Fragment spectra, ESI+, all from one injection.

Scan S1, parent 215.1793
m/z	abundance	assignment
95.086	10	C7H11+ (C9H12 lost)
105.070	8	C8H9+ (C8H14 lost)
107.086	8	C8H11+ (C8H12 lost)
119.086	9	C9H11+ (C7H12 lost)
121.101	6	C9H13+ (C7H10 lost)
133.101	14	C10H13+ (C6H10 lost)
145.101	12	C11H13+ (C5H10 lost)
159.117	16	C12H15+ (C4H8 lost)
173.132	10	C13H17+ (C3H6 lost)
215.180	100	C16H23+ (precursor)
-> Ion formula C16H23+; adduct and structure open. Confidence 1.00. It comes off at 5.8 min.

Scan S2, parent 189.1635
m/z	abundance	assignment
81.071	19	C6H9+ (C8H12 lost)
93.070	17	C7H9+ (C7H12 lost)
95.086	27	C7H11+ (C7H10 lost)
105.070	11	C8H9+ (C6H12 lost)
107.086	20	C8H11+ (C6H10 lost)
119.086	14	C9H11+ (C5H10 lost)
133.101	28	C10H13+ (C4H8 lost)
147.117	13	C11H15+ (C3H6 lost)
161.133	10	C12H17+ (C2H4 lost)
189.164	100	C14H21+ (precursor)
-> Ion formula C14H21+; adduct and structure open. Confidence 1.00. It comes off at 5.7 min.

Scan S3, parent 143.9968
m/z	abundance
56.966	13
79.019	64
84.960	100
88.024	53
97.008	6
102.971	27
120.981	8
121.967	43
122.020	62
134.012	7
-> Unknown. It comes off at 6.1 min.

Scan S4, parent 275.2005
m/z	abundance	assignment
81.071	20	C6H9+ (C12H18O2 lost)
95.086	25	C7H11+ (C11H16O2 lost)
107.086	23	C8H11+ (C10H16O2 lost)
119.086	19	C9H11+ (C9H16O2 lost)
133.101	19	C10H13+ (C8H14O2 lost)
135.117	19	C10H15+ (C8H12O2 lost)
147.117	28	C11H15+ (C7H12O2 lost)
161.133	23	C12H17+ (C6H10O2 lost)
257.190	20	C18H25O+ (H2O lost)
275.201	100	C18H27O2+ (precursor)
-> Ion formula C18H27O2+; adduct and structure open. Confidence 1.00. It comes off at 5.7 min.

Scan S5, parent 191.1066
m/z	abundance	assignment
111.044	6	C6H7O2+ (C6H8 lost)
121.101	5	C9H13+ (C3H2O2 lost)
135.080	10	C9H11O+ (C3H4O lost)
135.117	5	C10H15+ (C2O2 lost)
145.102	5	C11H13+ (CH2O2 lost)
146.060	7
163.112	12	C11H15O+ (CO lost)
173.096	8	C12H13O+ (H2O lost)
176.083	8	C11H12O2+•
191.107	100	C12H15O2+ (precursor)
-> Ion formula C12H15O2+; adduct and structure open. Confidence 1.00. It comes off at 5.9 min.

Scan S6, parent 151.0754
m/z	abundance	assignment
67.055	7	C5H7+ (C4H4O2 lost)
69.034	2	C4H5O+ (C5H6O lost)
93.070	3	C7H9+ (C2H2O2 lost)
95.086	22	C7H11+ (C2O2 lost)
100.025	2
105.070	3	C8H9+ (CH2O2 lost)
123.081	26	C8H11O+ (CO lost)
124.084	2
128.019	3
151.075	100	C9H11O2+ (precursor)
-> C9H11O2+; most likely C9H10O2 as [M+H]+. No structure assigned. Confidence 0.71. It comes off at 5.7 min.
Structure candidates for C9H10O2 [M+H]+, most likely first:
- 2-Ethyl-4-(2-furanyl)-2-propenal, CCC(C=O)=Cc1ccco1, p=12%
- 2-methyl-3-(3-methylfuran-2-yl)prop-2-enal, CC(C=O)=Cc1occc1C, p=6%
- not listed, p=82%

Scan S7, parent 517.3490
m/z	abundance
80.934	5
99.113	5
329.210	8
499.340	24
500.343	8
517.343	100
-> Unassigned. It comes off at 5.6 min.

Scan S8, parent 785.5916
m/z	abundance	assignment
81.071	5	C6H9+
135.117	8	C10H15+
189.164	5	C14H21+
195.138	7	C12H19O2+
215.179	8	C16H23+
221.154	6	C14H21O2+
321.258	6	C24H33+
339.268	13	C24H35O+
357.279	100	C24H37O2+
358.282	12
-> Ion formula C48H81O8+; adduct and structure open. Confidence 1.00. It comes off at 5.8 min.
Structure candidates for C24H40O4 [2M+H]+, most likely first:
- Deoxycholic acid, CC(CCC(=O)O)C1CCC2C3CCC4CC(O)CCC4(C)C3CC(O)C12C, p=30%
- ChenoDeoxyCholic acid, CC(CCC(=O)O)C1CCC2C3C(O)CC4CC(O)CCC4(C)C3CCC12C, p=13%
- Hyodeoxycholic acid, CC(CCC(=O)O)C1CCC2C3CC(O)C4CC(O)CCC4(C)C3CCC12C, p=5%
- CC(CCC(=O)O)C1CCC2C3CCC4CC(O)CCC4(C)C3C(O)CC12C, p=4%
- 1beta,3alpha-Dihydroxy-5beta-cholan-24-oic Acid, CC(CCC(=O)O)C1CCC2C3CCC4CC(O)CC(O)C4(C)C3CCC12C, p=3%
- not listed, p=45%

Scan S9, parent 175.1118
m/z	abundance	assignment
81.071	7	C6H9+ (C6H6O lost)
93.070	9	C7H9+ (C5H6O lost)
105.070	8	C8H9+ (C4H6O lost)
107.085	5	C8H11+ (C4H4O lost)
119.086	18	C9H11+ (C3H4O lost)
133.101	13	C10H13+ (C2H2O lost)
147.117	13	C11H15+ (CO lost)
151.938	4
160.088	6	C11H12O+•
175.112	100	C12H15O+ (precursor)
-> Ion formula C12H15O+; adduct and structure open. Confidence 0.99. It comes off at 6.1 min.

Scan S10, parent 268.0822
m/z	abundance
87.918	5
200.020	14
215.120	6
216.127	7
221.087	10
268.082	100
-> Not annotated. It comes off at 5.8 min.

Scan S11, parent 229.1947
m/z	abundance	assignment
81.071	7	C6H9+ (C11H16 lost)
95.086	8	C7H11+ (C10H14 lost)
119.086	9	C9H11+ (C8H14 lost)
121.101	7	C9H13+ (C8H12 lost)
133.101	11	C10H13+ (C7H12 lost)
135.117	10	C10H15+ (C7H10 lost)
147.117	8	C11H15+ (C6H10 lost)
159.117	9	C12H15+ (C5H10 lost)
173.133	12	C13H17+ (C4H8 lost)
229.195	100	C17H25+ (precursor)
-> Ion formula C17H25+; adduct and structure open. Confidence 0.99. It comes off at 5.8 min.

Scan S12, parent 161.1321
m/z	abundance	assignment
67.055	5	C5H7+ (C7H10 lost)
79.055	3	C6H7+ (C6H10 lost)
81.071	14	C6H9+ (C6H8 lost)
91.055	15	C7H7+ (C5H10 lost)
93.070	10	C7H9+ (C5H8 lost)
95.086	5	C7H11+ (C5H6 lost)
105.070	42	C8H9+ (C4H8 lost)
119.086	46	C9H11+ (C3H6 lost)
133.101	34	C10H13+ (C2H4 lost)
161.133	100	C12H17+ (precursor)
-> Ion formula C12H17+; adduct and structure open. Confidence 0.99. It comes off at 5.7 min.

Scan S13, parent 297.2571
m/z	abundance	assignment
81.071	9	C6H9+
95.086	12	C7H11+
107.086	7	C8H11+ (C14H22 lost)
109.101	11	C8H13+ (C14H20 lost)
121.101	6	C9H13+ (C13H20 lost)
135.117	9	C10H15+ (C12H18 lost)
187.148	7	C14H19+ (C8H14 lost)
201.165	8	C15H21+ (C7H12 lost)
241.195	9
297.257	100	C22H33+ (precursor)
-> Ion formula C22H33+; adduct and structure open. Confidence 0.94. It comes off at 5.7 min.

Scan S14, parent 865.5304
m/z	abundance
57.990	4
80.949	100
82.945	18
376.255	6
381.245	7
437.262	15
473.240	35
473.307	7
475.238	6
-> No confident match or formula. It comes off at 5.8 min.

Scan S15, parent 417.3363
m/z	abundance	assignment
81.071	23	C6H9+
95.086	33	C7H11+
106.050	32
109.102	25	C8H13+
145.061	85
175.112	28	C12H15O+
201.127	22	C14H17O+
381.317	17	C27H41O+ (2 H2O lost)
399.326	100	C27H43O2+ (H2O lost)
417.337	68	C27H45O3+ (precursor)
-> Ion formula C27H45O3+; adduct and structure open. Confidence 0.92. It comes off at 6.0 min.
Structure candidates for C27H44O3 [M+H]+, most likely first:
- 3beta,26-dihydroxycholest-5-en-7-one, CC(CO)CCCC(C)C1CCC2C3C(=O)C=C4CC(O)CCC4(C)C3CCC12C, p=11%
- 7-keto-25-hydroxycholesterol, CC(CCCC(C)(C)O)C1CCC2C3C(=O)C=C4CC(O)CCC4(C)C3CCC12C, p=5%
- CC(CCC(C)(C)O)C1CCC2C3C(=O)C=C4CC(C)(O)CCC4(C)C3CCC12C, p=3%
- not listed, p=81%

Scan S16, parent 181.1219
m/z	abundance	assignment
67.055	7	C5H7+ (C6H10O2 lost)
93.070	14	C7H9+ (C4H8O2 lost)
107.086	7	C8H11+ (C3H6O2 lost)
119.086	9	C9H11+ (C2H6O2 lost)
121.101	100	C9H13+ (C2H4O2 lost)
135.117	9	C10H15+ (CH2O2 lost)
140.068	11
145.101	6	C11H13+ (2 H2O lost)
163.112	19	C11H15O+ (H2O lost)
181.123	6	C11H17O2+ (precursor)
-> C11H17O2+; most likely C11H16O2 as [M+H]+. No structure assigned. Confidence 0.90. It comes off at 5.7 min.

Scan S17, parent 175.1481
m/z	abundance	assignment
81.071	28	C6H9+ (C7H10 lost)
91.055	10	C7H7+ (C6H12 lost)
93.070	22	C7H9+ (C6H10 lost)
95.086	14	C7H11+ (C6H8 lost)
105.070	19	C8H9+ (C5H10 lost)
107.086	11	C8H11+ (C5H8 lost)
119.086	38	C9H11+ (C4H8 lost)
133.101	29	C10H13+ (C3H6 lost)
147.117	18	C11H15+ (C2H4 lost)
175.148	100	C13H19+ (precursor)
-> Ion formula C13H19+; adduct and structure open. Confidence 1.00. It comes off at 5.9 min.

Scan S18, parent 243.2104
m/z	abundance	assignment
81.071	13	C6H9+ (C12H18 lost)
95.086	15	C7H11+ (C11H16 lost)
107.086	8	C8H11+ (C10H16 lost)
133.101	8	C10H13+ (C8H14 lost)
135.117	13	C10H15+ (C8H12 lost)
147.117	15	C11H15+ (C7H12 lost)
149.133	10	C11H17+ (C7H10 lost)
161.133	8	C12H17+ (C6H10 lost)
187.148	13	C14H19+ (C4H8 lost)
243.211	100	C18H27+ (precursor)
-> Ion formula C18H27+; adduct and structure open. Confidence 1.00. It comes off at 5.7 min.

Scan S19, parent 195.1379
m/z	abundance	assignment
81.071	57	C6H9+ (C6H10O2 lost)
93.070	24	C7H9+ (C5H10O2 lost)
95.086	18	C7H11+ (C5H8O2 lost)
107.086	18	C8H11+ (C4H8O2 lost)
133.101	11	C10H13+ (C2H6O2 lost)
135.117	100	C10H15+ (C2H4O2 lost)
149.133	14	C11H17+ (CH2O2 lost)
159.117	12	C12H15+ (2 H2O lost)
177.127	30	C12H17O+ (H2O lost)
195.138	16	C12H19O2+ (precursor)
-> Ion formula C12H19O2+; adduct and structure open. Confidence 1.00. It comes off at 5.7 min.

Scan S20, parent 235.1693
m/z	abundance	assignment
81.070	21	C6H9+ (C9H14O2 lost)
93.070	16	C7H9+ (C8H14O2 lost)
107.086	24	C8H11+ (C7H12O2 lost)
119.086	18	C9H11+ (C6H12O2 lost)
159.117	23	C12H15+ (C3H8O2 lost)
161.133	100	C12H17+ (C3H6O2 lost)
175.148	32	C13H19+ (C2H4O2 lost)
185.133	25	C14H17+ (CH6O2 lost)
203.144	52	C14H19O+ (CH4O lost)
235.169	40	C15H23O2+ (precursor)
-> Ion formula C15H23O2+; adduct and structure open. Confidence 1.00. It comes off at 6.0 min.

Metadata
Organism or sample type: Rattus norvegicus
Acquired on: Q Exactive
Sleep: ad libitum
Method: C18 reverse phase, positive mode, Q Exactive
Latitude and longitude as deposited: 42.06 N, 87.67 W
Extract: methanol-water methanol-water (1:1)
Treatment: control diet
Material: feces
Strain: Sprague Dawley
Time: time point 3
Dataset: ONR Primary - Stool and Plasma
Tags: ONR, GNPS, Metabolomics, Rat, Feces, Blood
